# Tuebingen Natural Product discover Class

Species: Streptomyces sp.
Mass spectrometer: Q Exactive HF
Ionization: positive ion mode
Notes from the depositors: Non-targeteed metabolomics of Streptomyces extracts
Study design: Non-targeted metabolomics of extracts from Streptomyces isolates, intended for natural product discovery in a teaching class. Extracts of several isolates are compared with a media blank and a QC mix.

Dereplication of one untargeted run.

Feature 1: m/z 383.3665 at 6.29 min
(57.0705 358) (C4H9+)
(67.0547 480) (C5H7+)
(69.0703 244) (C5H9+)
(71.0860 302) (C5H11+)
(81.0703 658) (C6H9+)
(83.0859 331) (C6H11+)
(93.0702 235) (C7H9+)
(95.0858 721) (C7H11+)
(97.1015 306) (C7H13+)
(105.0700 216) (C8H9+)
(107.0856 263) (C8H11+)
(109.1013 999) (C8H13+)
(119.0855 233) (C9H11+)
(121.1011 249) (C9H13+)
(123.1169 281) (C9H15+)
(133.1010 257) (C10H13+)
(135.1166 562) (C10H15+)
(147.1165 935) (C11H15+)
(149.1323 278) (C11H17+)
(161.1322 673) (C12H17+)
(175.1479 275) (C13H19+)
(383.3660 706) (precursor)
ID: Ion formula C28H47+; adduct and structure open. Class: Steroids and steroid derivatives.
Structure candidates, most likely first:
  Campesterol, CC(C)C(C)CCC(C)C1CCC2C3CC=C4CC(O)CCC4(C)C3CCC12C as [M+H-H2O]+, p=0.26
  6alpha-hydroxycampestanol, CC(C)C(C)CCC(C)C1CCC2C3CC(O)C4CC(O)CCC4(C)C3CCC12C as [M+H-2H2O]+, p=0.04
  something else, p=0.70

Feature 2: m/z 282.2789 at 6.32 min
(55.0549 159) (C4H7+)
(56.0501 75) (C3H6N+)
(57.0705 121) (C4H9+)
(67.0548 95) (C5H7+)
(68.0500 76) (C4H6N+)
(69.0705 220) (C5H9+)
(70.0657 47) (C4H8N+)
(71.0862 72) (C5H11+)
(72.0450 999) (C3H6NO+)
(81.0705 110) (C6H9+)
(82.0656 204) (C5H8N+)
(83.0860 167) (C6H11+ loss of C12H25NO)
(84.0812 37)
(85.1013 36)
(95.0860 96) (C7H11+ loss of C11H25NO)
(96.0809 69) (C6H10N+ loss of C12H26O)
(97.1014 102) (C7H13+ loss of C11H23NO)
(109.1011 49) (C8H13+ loss of C10H23NO)
(110.0964 41) (C7H12N+ loss of C11H24O)
(124.1118 34)
(219.2790 72)
(282.2784 794) (precursor)
ID: Ion C18H36NO+, likely [M+H]+ of C18H35NO; structure open.
Structure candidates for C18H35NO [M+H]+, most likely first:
  CCCCCCCCCCCCCCCC=CC=NO (in silico), p=0.16
  something else, p=0.84

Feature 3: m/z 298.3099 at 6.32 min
(53.0029 6)
(55.0550 8)
(57.0705 304) (C4H9+)
(69.0705 11)
(71.0861 192) (C5H11+)
(83.0860 8)
(85.1016 105) (C6H13+)
(88.0760 7)
(298.3099 999) (precursor)
ID: Ion formula C19H40NO+; adduct and structure open.

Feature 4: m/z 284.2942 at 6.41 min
(55.0549 182) (C4H7+)
(56.0501 41) (C3H6N+)
(57.0705 165) (C4H9+)
(60.0450 6)
(67.0548 40) (C5H7+)
(69.0704 220) (C5H9+)
(70.0657 230) (C4H8N+)
(71.0861 95) (C5H11+)
(81.0704 39) (C6H9+)
(83.0860 167) (C6H11+)
(84.0812 230) (C5H10N+)
(85.1016 47) (C6H13+ loss of C12H25NO)
(95.0859 34) (C7H11+ loss of C11H27NO)
(97.1015 97) (C7H13+ loss of C11H25NO)
(98.0967 32) (C6H12N+ loss of C12H26O)
(109.1013 13) (C8H13+ loss of C10H25NO)
(111.1170 20) (C8H15+ loss of C10H23NO)
(112.1121 6)
(220.8801 6)
(266.2840 64) (C18H36N+ loss of H2O)
(284.2943 999) (precursor)
ID: Ion C18H38NO+, likely [M+H]+ of C18H37NO; structure open.
Structure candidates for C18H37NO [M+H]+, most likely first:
  N-octadecylidenehydroxylamine, CCCCCCCCCCCCCCCCCC=NO, p=0.18
  something else, p=0.82

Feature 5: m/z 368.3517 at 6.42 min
(55.0549 54) (C4H7+)
(57.0705 80) (C4H9+)
(58.0658 70) (C3H8N+)
(69.0704 63) (C5H9+)
(70.0655 38)
(71.0861 50) (C5H11+)
(72.0449 88) (C3H6NO+)
(72.0812 39)
(81.0702 39)
(82.0654 41) (C5H8N+)
(83.0861 53) (C6H11+)
(86.0603 44) (C4H8NO+)
(95.0857 33)
(100.0760 197) (C5H10NO+)
(268.3001 29)
(294.3152 65) (C20H40N+ loss of C3H6O2)
(296.3314 44) (C20H42N+ loss of C3H4O2)
(306.3152 74) (C21H40N+ loss of C2H6O2)
(324.3255 999) (C21H42NO+ loss of C2H4O)
(340.3582 75) (C22H46NO+ loss of CO)
(350.3414 57) (C23H44NO+ loss of H2O)
(368.3518 609) (precursor)
ID: Ion formula C23H46NO2+; adduct and structure open.

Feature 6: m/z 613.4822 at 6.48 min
(55.0549 217) (C4H7+)
(57.0704 257) (C4H9+)
(67.0548 524) (C5H7+)
(69.0704 268) (C5H9+)
(71.0861 217) (C5H11+)
(81.0704 580) (C6H9+)
(83.0859 232) (C6H11+)
(89.0601 220)
(93.0702 359) (C7H9+)
(95.0858 538) (C7H11+)
(105.0699 244) (C8H9+)
(107.0857 231) (C8H11+)
(109.1014 292) (C8H13+)
(119.0854 337) (C9H11+)
(121.1011 257) (C9H13+)
(131.0854 254) (C10H11+)
(133.1010 284) (C10H13+)
(145.1011 319) (C11H13+)
(147.1165 228) (C11H15+)
(159.1166 243) (C12H15+)
(161.1321 197) (C12H17+)
(613.4808 999) (precursor)
ID: Ion C39H65O5+, likely [M+H]+ of C39H64O5; structure open. Class: Glycerolipids.

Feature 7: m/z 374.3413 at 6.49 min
(57.0705 133) (C4H9+)
(71.0860 90) (C5H11+)
(85.1017 43) (C6H13+)
(91.0546 11)
(105.0701 9)
(107.0857 185) (C8H11+)
(132.0806 9)
(133.0648 319) (C9H9O+)
(150.0912 63) (C9H12NO+)
(303.3409 5)
(374.3412 999) (precursor)
ID: Ion C25H44NO+, likely [M+H]+ of C25H43NO; structure open. Class: Benzene and substituted derivatives.
Structure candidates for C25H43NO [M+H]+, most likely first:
  N-hexadecyl-2,4-dimethylbenzamide, CCCCCCCCCCCCCCCCNC(=O)c1ccc(C)cc1C, p=0.13
  CCCCCCCCCCCCCCCCNC(=O)c1cc(C)cc(C)c1 (in silico), p=0.04
  CCCCCCCCCCCCCCCCNC(=O)c1cccc(C)c1C (in silico), p=0.04
  something else, p=0.79

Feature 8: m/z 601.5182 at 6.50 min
(55.0549 340) (C4H7+)
(57.0705 198) (C4H9+)
(67.0548 839) (C5H7+)
(69.0704 557) (C5H9+)
(71.0861 129) (C5H11+)
(79.0547 247) (C6H7+)
(81.0704 999) (C6H9+)
(83.0860 434) (C6H11+)
(91.0546 112) (C7H7+)
(93.0702 299) (C7H9+)
(95.0858 923) (C7H11+)
(97.1014 264) (C7H13+)
(107.0858 195) (C8H11+)
(109.1014 404) (C8H13+)
(119.0858 84) (C9H11+)
(121.1013 279) (C9H13+)
(123.1169 242) (C9H15+)
(133.1008 93) (C10H13+)
(135.1168 223) (C10H15+)
(137.1326 82) (C10H17+)
(149.1323 106) (C11H17+)
(601.5192 336) (precursor)
ID: Ion C39H69O4+, likely [M+H-H2O]+ of C39H70O5; structure open. Class: Glycerolipids.

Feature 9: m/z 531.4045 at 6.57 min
(55.0549 185) (C4H7+)
(67.0548 856) (C5H7+)
(69.0704 321) (C5H9+)
(79.0547 320) (C6H7+)
(81.0704 999) (C6H9+)
(83.0860 210) (C6H11+)
(91.0546 173) (C7H7+)
(93.0702 511) (C7H9+)
(95.0859 618) (C7H11+)
(105.0701 185) (C8H9+)
(107.0858 314) (C8H11+)
(109.1014 231) (C8H13+)
(119.0856 194) (C9H11+)
(121.1013 217) (C9H13+)
(123.1169 131) (C9H15+)
(131.0855 166) (C10H11+)
(133.1012 188) (C10H13+)
(135.1170 146) (C10H15+)
(145.1009 114) (C11H13+)
(149.1323 195) (C11H17+)
(159.1169 121) (C12H15+)
(439.3567 105) (C30H47O2+ loss of C3H8O3)
ID: Ion formula C33H55O5+; adduct and structure open.

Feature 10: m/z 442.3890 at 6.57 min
(57.0706 257) (C4H9+)
(71.0862 263) (C5H11+)
(74.0970 999)
(75.1003 206)
(81.0706 207) (C6H9+)
(109.0651 115) (C7H9O+)
(127.0755 181) (C7H11O2+)
(155.0701 658) (C8H11O3+)
(173.0813 50) (C8H13O4+)
(298.0562 44)
(302.6929 40)
(303.3205 84)
ID: Ion formula C26H52NO4+; adduct and structure open. Class: Fatty Acyls.

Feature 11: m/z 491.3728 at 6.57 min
(55.0548 128) (C4H7+)
(57.0705 110) (C4H9+)
(67.0548 999) (C5H7+)
(69.0704 146) (C5H9+)
(71.0861 103) (C5H11+)
(79.0547 141) (C6H7+)
(81.0703 591) (C6H9+)
(83.0861 126) (C6H11+)
(89.0602 121)
(91.0548 129) (C7H7+)
(93.0703 165) (C7H9+)
(95.0859 420) (C7H11+)
(105.0700 57) (C8H9+)
(107.0857 110) (C8H11+)
(109.1014 883) (C8H13+)
(119.0854 133) (C9H11+)
(121.1013 107) (C9H13+)
(123.1174 100) (C9H15+)
(133.1010 66) (C10H13+)
(135.1167 63) (C10H15+)
(173.1173 144) (C9H17O3+)
(491.3716 190) (precursor)
ID: Ion formula C30H51O5+; adduct and structure open.

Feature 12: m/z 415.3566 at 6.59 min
(57.0705 80) (C4H9+)
(69.0705 40)
(71.0861 63) (C5H11+)
(81.0704 26)
(83.0861 24)
(85.1016 35)
(95.0859 38)
(123.0805 30)
(135.0805 43) (C9H11O+)
(149.0958 35)
(151.0752 999) (C9H11O2+)
(159.0807 19)
(163.0748 17)
(165.0910 50) (C10H13O2+)
(173.0962 16)
(177.0909 332) (C11H13O2+)
(187.1120 20)
(189.1271 16)
(191.1065 235) (C12H15O2+)
(205.1220 152) (C13H17O2+)
(219.1377 19)
(415.3578 20) (precursor)
ID: Ion formula probably C28H47O2+.
